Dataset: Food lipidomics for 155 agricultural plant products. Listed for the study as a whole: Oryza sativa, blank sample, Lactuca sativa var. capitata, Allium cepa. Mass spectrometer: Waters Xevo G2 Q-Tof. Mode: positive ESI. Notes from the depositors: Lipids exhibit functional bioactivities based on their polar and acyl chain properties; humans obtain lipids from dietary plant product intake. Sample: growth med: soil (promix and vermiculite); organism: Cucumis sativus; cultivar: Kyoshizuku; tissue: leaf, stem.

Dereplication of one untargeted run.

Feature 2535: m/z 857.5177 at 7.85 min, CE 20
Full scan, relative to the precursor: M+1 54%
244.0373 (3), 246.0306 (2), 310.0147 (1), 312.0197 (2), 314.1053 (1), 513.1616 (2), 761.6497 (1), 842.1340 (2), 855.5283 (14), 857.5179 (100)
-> No annotation.

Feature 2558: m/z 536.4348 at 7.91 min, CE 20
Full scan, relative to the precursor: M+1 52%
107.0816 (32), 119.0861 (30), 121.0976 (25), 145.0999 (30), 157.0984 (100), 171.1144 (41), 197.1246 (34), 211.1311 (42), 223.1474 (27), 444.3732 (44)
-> No confident match or formula.

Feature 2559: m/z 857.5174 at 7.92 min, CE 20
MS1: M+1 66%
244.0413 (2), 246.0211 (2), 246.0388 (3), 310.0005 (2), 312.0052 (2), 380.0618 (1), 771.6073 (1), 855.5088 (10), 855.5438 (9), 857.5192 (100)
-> No confident match or formula.

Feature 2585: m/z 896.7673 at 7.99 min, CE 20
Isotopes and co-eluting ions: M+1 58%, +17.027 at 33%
339.2843 (18), 341.2932 (15), 597.4826 (33, C39H65O4+), 599.4984 (100, C39H67O4+), 600.5021 (44), 601.4986 (22), 601.5231 (34, C39H69O4+), 602.5170 (24, C38H68NO4+), 879.7477 (19, C57H99O6+ (loss of NH3)), 896.7681 (33, precursor)
-> The ion is C57H102NO6+. Class: Glycerolipids. (p = 1.00)

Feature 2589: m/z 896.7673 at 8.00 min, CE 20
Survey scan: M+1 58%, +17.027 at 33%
261.2230 (7, C18H29O+), 597.4622 (10), 597.4908 (33, C39H65O4+), 598.4875 (15, C38H64NO4+), 599.4999 (100, C39H67O4+), 600.5027 (24), 601.5208 (64, C39H69O4+), 879.7296 (14), 880.7443 (18, C56H98NO6+ (loss of CH4)), 896.7588 (32)
-> The ion is C57H102NO6+. Class: Glycerolipids. (p = 1.00)

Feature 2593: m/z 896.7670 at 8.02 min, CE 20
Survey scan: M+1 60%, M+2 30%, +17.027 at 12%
109.0998 (9, C8H13+), 261.2153 (16), 597.4847 (59, C39H65O4+), 598.4880 (19), 599.4997 (100, C39H67O4+), 600.5121 (50), 601.5143 (51, C39H69O4+), 602.5222 (27), 879.7386 (24, C57H99O6+ (loss of NH3)), 896.7772 (31, precursor)
-> triacylglycerol; TG 54:6; C57H98O6; [M+NH4]+. Only the total of carbons and double bonds is known.

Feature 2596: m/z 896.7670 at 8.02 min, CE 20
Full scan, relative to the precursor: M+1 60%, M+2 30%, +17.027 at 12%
597.4883 (46, C39H65O4+), 598.4884 (25, C38H64NO4+), 599.4989 (100, C39H67O4+), 600.5043 (41), 601.4919 (22), 601.5208 (52, C39H69O4+), 602.5169 (22, C38H68NO4+), 879.7424 (26, C57H99O6+ (loss of NH3)), 880.7314 (11, C56H98NO6+ (loss of CH4)), 896.7706 (42, precursor)
-> The ion is C57H102NO6+. Class: Glycerolipids. (p = 1.00)

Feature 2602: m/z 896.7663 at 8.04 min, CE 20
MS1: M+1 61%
261.2239 (17, C18H29O+), 577.3700 (18), 597.4786 (83), 598.4877 (25, C38H64NO4+), 599.4973 (97, C39H67O4+), 600.4901 (27), 601.5212 (100, C39H69O4+), 602.5211 (30, C38H68NO4+), 879.7462 (21, C57H99O6+ (loss of NH3)), 896.7707 (67, precursor)
-> The ion is C57H102NO6+. Class: Glycerolipids. (p = 1.00)

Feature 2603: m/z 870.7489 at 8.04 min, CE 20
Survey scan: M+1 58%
261.2121 (26), 533.2635 (21), 575.5025 (100, C37H67O4+), 576.4996 (25, C36H66NO4+), 593.2397 (29), 593.2771 (37), 594.2814 (19), 597.4850 (75, C39H65O4+), 598.5039 (32, C35H68NO6+), 853.7358 (21, C55H97O6+ (loss of NH3))
-> The ion is C55H100NO6+. Class: Glycerolipids. (p = 0.93)

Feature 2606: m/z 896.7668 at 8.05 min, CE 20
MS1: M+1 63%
261.2204 (26, C18H29O+), 597.4800 (92), 598.4686 (19), 599.4943 (74), 600.4903 (26), 600.5213 (31, C35H70NO6+), 601.5159 (100, C39H69O4+), 602.5170 (21), 879.7190 (28), 896.7724 (61, precursor)
-> The ion is C57H102NO6+. Class: Glycerolipids. (p = 0.98)

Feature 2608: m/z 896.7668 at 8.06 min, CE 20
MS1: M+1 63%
121.1010 (15), 597.4750 (32), 597.5035 (48, C36H69O6+), 598.4866 (42, C38H64NO4+), 599.4941 (84), 600.4967 (19), 601.5114 (100), 602.5201 (39, C38H68NO4+), 879.7490 (49, C57H99O6+ (loss of NH3)), 880.7529 (16)
-> The ion is C57H102NO6+. Class: Glycerolipids. (p = 0.97)

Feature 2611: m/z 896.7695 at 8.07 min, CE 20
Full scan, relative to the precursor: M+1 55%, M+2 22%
595.4682 (27, C39H63O4+), 595.4906 (23, C36H67O6+), 597.4842 (44, C39H65O4+), 598.4879 (31, C38H64NO4+), 599.5063 (65, C39H67O4+), 600.4946 (29, C38H66NO4+), 601.5214 (100, C39H69O4+), 602.5120 (54, C38H68NO4+), 880.7166 (19), 896.7662 (31, precursor)
-> The ion is C57H102NO6+. Class: Glycerolipids. (p = 0.97)

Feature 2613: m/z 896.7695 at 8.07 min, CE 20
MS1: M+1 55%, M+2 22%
504.4334 (25), 595.4846 (19), 596.4971 (15, C39H66NO3+), 597.4852 (36, C39H65O4+), 598.5013 (12, C35H68NO6+), 599.5043 (46, C39H67O4+), 600.5152 (18, C35H70NO6+), 601.5215 (100, C39H69O4+), 602.5248 (39), 896.7787 (38, precursor)
-> triacylglycerol; TG 54:6; C57H98O6; [M+NH4]+. Only the total of carbons and double bonds is known.

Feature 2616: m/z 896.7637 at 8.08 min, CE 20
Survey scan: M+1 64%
261.2219 (19, C18H29O+), 595.4497 (12), 595.4724 (25, C39H63O4+), 596.4599 (15), 597.4708 (23), 599.5048 (23, C39H67O4+), 601.5159 (100, C39H69O4+), 602.5248 (38), 879.7324 (23), 880.7503 (21)
-> The ion is C57H102NO6+. Class: Glycerolipids. (p = 0.99)

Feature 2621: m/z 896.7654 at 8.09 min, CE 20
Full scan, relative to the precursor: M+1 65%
261.2054 (18, C14H29O4+), 261.2215 (14, C18H29O+), 595.4763 (52, C39H63O4+), 596.4736 (15, C38H62NO4+), 599.4965 (11), 601.5161 (100, C39H69O4+), 602.5027 (21), 602.5264 (27), 603.5205 (10), 879.7498 (10, C57H99O6+ (loss of NH3))
-> Level 3: TG 54:6 | C57H98O6 | [M+NH4]+.

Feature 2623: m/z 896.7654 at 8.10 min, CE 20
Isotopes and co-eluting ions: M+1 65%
135.1165 (14, C10H15+), 261.2194 (17, C18H29O+), 595.4704 (55, C39H63O4+), 596.4763 (15), 598.4910 (10), 601.5171 (100, C39H69O4+), 602.5212 (54, C38H68NO4+), 603.5146 (9), 879.7452 (14, C57H99O6+ (loss of NH3)), 896.7733 (36, precursor)
-> The ion is C57H102NO6+. Class: Glycerolipids. (p = 0.99)

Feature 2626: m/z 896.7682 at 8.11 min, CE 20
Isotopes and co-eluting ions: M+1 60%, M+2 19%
261.2184 (9, C18H29O+), 317.2408 (10), 595.4603 (24), 595.4835 (24), 596.4717 (22, C38H62NO4+), 601.5185 (100, C39H69O4+), 602.5166 (43, C38H68NO4+), 603.5027 (16, C38H67O5+), 879.7289 (13), 880.7418 (8, C56H98NO6+ (loss of CH4))
-> The ion is C57H102NO6+. Class: Glycerolipids. (p = 0.98)

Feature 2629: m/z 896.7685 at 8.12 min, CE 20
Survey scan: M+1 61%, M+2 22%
261.2242 (17, C18H29O+), 595.4645 (80), 596.4557 (11), 596.4865 (16, C35H66NO6+), 599.5031 (11, C39H67O4+), 601.5143 (100, C39H69O4+), 602.5259 (48), 861.7403 (9, C57H97O5+ (loss of H2O + NH3)), 879.7289 (19), 896.7691 (24, precursor)
-> The ion is C57H102NO6+. Class: Glycerolipids. (p = 0.99)

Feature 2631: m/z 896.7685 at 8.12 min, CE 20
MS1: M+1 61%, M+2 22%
261.2240 (12, C18H29O+), 595.4675 (82, C39H63O4+), 596.4727 (30), 601.4927 (28), 601.5184 (100, C39H69O4+), 602.5203 (38), 603.5206 (14), 879.7424 (13, C57H99O6+ (loss of NH3)), 880.7728 (18), 896.7665 (42, precursor)
-> The ion is C57H102NO6+. Class: Glycerolipids. (p = 0.99)

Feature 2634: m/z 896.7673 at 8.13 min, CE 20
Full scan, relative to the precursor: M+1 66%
107.0802 (6), 261.2224 (14, C18H29O+), 317.2396 (7), 595.4474 (17), 595.4716 (49, C39H63O4+), 596.4786 (24), 601.5156 (100, C39H69O4+), 602.5149 (33, C38H68NO4+), 717.6307 (10), 879.7529 (10, C57H99O6+ (loss of NH3))
-> The ion is C57H102NO6+. Class: Glycerolipids. (p = 0.99)

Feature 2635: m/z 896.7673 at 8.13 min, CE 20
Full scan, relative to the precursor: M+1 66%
135.1154 (7, C10H15+), 173.1175 (8, C9H17O3+), 261.2221 (24, C18H29O+), 595.4718 (70, C39H63O4+), 596.4801 (22), 601.5190 (100, C39H69O4+), 602.5143 (58, C38H68NO4+), 879.7286 (11), 879.7589 (10), 880.7484 (12)
-> The ion is C57H102NO6+. Class: Glycerolipids. (p = 0.99)

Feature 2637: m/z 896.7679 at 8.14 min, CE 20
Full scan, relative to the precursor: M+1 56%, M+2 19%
261.2219 (19, C18H29O+), 595.4509 (20), 595.4750 (53, C39H63O4+), 596.4814 (36), 601.5159 (100, C39H69O4+), 602.5188 (34), 603.5202 (17), 879.7366 (14, C57H99O6+ (loss of NH3)), 880.7354 (13, C56H98NO6+ (loss of CH4)), 896.7624 (38, precursor)
-> The ion is C57H102NO6+. Class: Glycerolipids. (p = 0.99)

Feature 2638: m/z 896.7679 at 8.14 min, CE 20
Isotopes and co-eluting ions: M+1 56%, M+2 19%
259.2088 (12), 261.2173 (27), 595.4658 (96, C39H63O4+), 596.4697 (16), 601.5017 (40), 601.5237 (100, C39H69O4+), 602.5135 (51, C38H68NO4+), 603.5297 (14, C39H71O4+), 880.7150 (12), 896.7664 (53, precursor)
-> The ion is C57H102NO6+. Class: Glycerolipids. (p = 0.99)

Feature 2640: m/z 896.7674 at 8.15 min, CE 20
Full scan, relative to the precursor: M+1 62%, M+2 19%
109.1017 (12, C8H13+), 131.0835 (9), 261.2179 (29), 595.4687 (58, C39H63O4+), 596.4702 (13), 601.5211 (100, C39H69O4+), 602.5196 (32, C38H68NO4+), 879.7426 (17, C57H99O6+ (loss of NH3)), 880.7323 (10, C56H98NO6+ (loss of CH4)), 896.7715 (28, precursor)
-> The ion is C57H102NO6+. Class: Glycerolipids. (p = 0.99)

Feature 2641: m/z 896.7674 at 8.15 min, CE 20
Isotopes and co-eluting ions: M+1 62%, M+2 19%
243.1975 (5, C14H27O3+), 259.1973 (7), 595.4706 (33, C39H63O4+), 595.4995 (18, C36H67O6+), 596.4860 (14, C35H66NO6+), 601.5126 (100, C39H69O4+), 602.5268 (31), 862.7089 (16), 879.7299 (6), 880.7454 (13, C56H98NO6+ (loss of CH4))
-> Level 3: TG 54:6 | C57H98O6 | [M+NH4]+.

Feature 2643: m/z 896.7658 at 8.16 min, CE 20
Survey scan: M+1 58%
261.2247 (29), 595.4615 (54), 595.4887 (16, C36H67O6+), 596.4513 (14), 596.4774 (20), 601.4487 (15, C37H61O6+), 601.5184 (100, C39H69O4+), 602.5106 (38, C38H68NO4+), 603.5277 (17), 879.7504 (12, C57H99O6+ (loss of NH3))
-> The ion is C57H102NO6+. Class: Glycerolipids. (p = 0.90)

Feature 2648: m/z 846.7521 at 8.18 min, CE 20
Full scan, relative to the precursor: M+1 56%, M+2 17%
109.0994 (5, C8H13+), 261.2202 (13, C18H29O+), 551.5024 (61, C35H67O4+), 552.5157 (7), 573.4836 (100, C37H65O4+), 574.4921 (41), 575.4993 (12, C37H67O4+)
-> triacylglycerol; TG 50:3; C53H96O6; [M+NH4]+. Sum composition; the individual chains are not resolved.

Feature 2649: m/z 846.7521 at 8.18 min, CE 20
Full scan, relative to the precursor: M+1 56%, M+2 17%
107.0821 (10), 261.2230 (27, C18H29O+), 551.4952 (59), 552.4857 (8), 552.5031 (21, C34H66NO4+), 573.4887 (100, C37H65O4+), 574.4713 (30), 574.4985 (16, C33H68NO6+), 575.4958 (7), 846.7420 (25)
-> The ion is C53H100NO6+. Class: Glycerolipids. (p = 1.00)

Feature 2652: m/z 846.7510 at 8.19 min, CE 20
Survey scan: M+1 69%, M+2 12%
109.1011 (5, C8H13+), 261.2213 (9, C18H29O+), 551.5063 (47, C35H67O4+), 552.5075 (12), 573.4827 (100, C37H65O4+), 574.4903 (35), 575.4733 (7, C36H63O5+), 846.7417 (8)
-> Lipid: TG 50:3 (C53H96O6, [M+NH4]+). Only the total of carbons and double bonds is known.

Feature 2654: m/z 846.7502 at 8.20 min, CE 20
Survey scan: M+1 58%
240.2376 (5), 261.2221 (13, C18H29O+), 551.5010 (36, C35H67O4+), 552.4948 (6, C34H66NO4+), 552.5190 (9), 573.4852 (100, C37H65O4+), 574.4894 (43), 574.5231 (5, C37H68NO3+), 575.5013 (9, C37H67O4+), 846.7606 (13, precursor)
-> The ion is C53H100NO6+. Class: Glycerolipids. (p = 1.00)

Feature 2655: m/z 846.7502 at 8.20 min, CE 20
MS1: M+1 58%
109.1034 (6), 261.2198 (15, C18H29O+), 262.2161 (5, C17H28NO+), 317.2465 (5, C21H33O2+), 551.4999 (35, C35H67O4+), 552.5025 (22, C34H66NO4+), 573.4849 (100, C37H65O4+), 574.4875 (33), 575.4970 (11, C37H67O4+), 846.7382 (12)
-> The ion is C53H100NO6+. Class: Glycerolipids. (p = 1.00)

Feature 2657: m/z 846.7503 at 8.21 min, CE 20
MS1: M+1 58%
239.2345 (5, C16H31O+), 261.2206 (10, C18H29O+), 551.5016 (37, C35H67O4+), 552.5091 (17), 573.4845 (100, C37H65O4+), 574.4883 (34), 575.4847 (8), 846.7493 (10, precursor)
-> The ion is C53H100NO6+. Class: Glycerolipids. (p = 1.00)

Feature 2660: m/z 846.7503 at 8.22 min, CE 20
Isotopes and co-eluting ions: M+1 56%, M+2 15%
261.2221 (20, C18H29O+), 313.2692 (4), 551.5004 (69, C35H67O4+), 552.5069 (17), 553.5150 (4, C35H69O4+), 573.4863 (100, C37H65O4+), 574.4918 (44), 575.5031 (11, C37H67O4+), 829.7379 (6), 846.7560 (13, precursor)
-> Level 3: TG 50:3 | C53H96O6 | [M+NH4]+. Sum composition; the individual chains are not resolved.

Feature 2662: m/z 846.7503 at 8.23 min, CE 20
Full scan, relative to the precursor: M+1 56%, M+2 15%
135.1177 (4, C10H15+), 239.2369 (5, C16H31O+), 261.2235 (9, C18H29O+), 313.2726 (5, C19H37O3+), 551.4993 (40, C35H67O4+), 552.5108 (16), 573.4861 (100, C37H65O4+), 574.4865 (45), 575.4883 (12), 846.7567 (12, precursor)
-> The ion is C53H100NO6+. Class: Glycerolipids. (p = 1.00)

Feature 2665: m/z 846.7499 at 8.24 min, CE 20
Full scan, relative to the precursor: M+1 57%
239.2344 (6, C16H31O+), 261.2214 (14, C18H29O+), 317.2440 (5, C21H33O2+), 551.4988 (50, C35H67O4+), 552.5101 (22), 573.4846 (100, C37H65O4+), 574.4888 (42), 575.4989 (10, C37H67O4+)
-> The ion is C53H100NO6+. Class: Glycerolipids. (p = 1.00)

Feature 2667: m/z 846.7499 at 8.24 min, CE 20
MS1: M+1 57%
177.0739 (7, C7H13O5+), 261.2198 (15, C18H29O+), 317.2354 (5), 551.4650 (7, C34H63O5+), 551.4998 (42, C35H67O4+), 552.5056 (15), 573.4847 (100, C37H65O4+), 574.4871 (37), 575.5038 (5, C37H67O4+), 846.7422 (8)
-> The ion is C53H100NO6+. Class: Glycerolipids. (p = 1.00)

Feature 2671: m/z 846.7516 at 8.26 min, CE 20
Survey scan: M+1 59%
121.0979 (6), 135.1181 (5, C10H15+), 261.2175 (30), 551.5018 (41, C35H67O4+), 552.5056 (14), 573.4854 (100, C37H65O4+), 574.4940 (46), 574.6328 (6, C40H80N+), 829.7321 (6, C53H97O6+ (loss of NH3)), 846.7432 (15)
-> Lipid: TG 50:3 (C53H96O6, [M+NH4]+).

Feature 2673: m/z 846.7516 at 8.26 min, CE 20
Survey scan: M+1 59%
261.2266 (15), 317.2461 (8, C21H33O2+), 551.5014 (41, C35H67O4+), 552.4935 (13, C34H66NO4+), 573.4806 (100), 573.5072 (26, C34H69O6+), 574.4860 (37), 574.5055 (15, C33H68NO6+), 575.4985 (12, C37H67O4+), 846.7502 (22, precursor)
-> The ion is C53H100NO6+. Class: Glycerolipids. (p = 1.00)
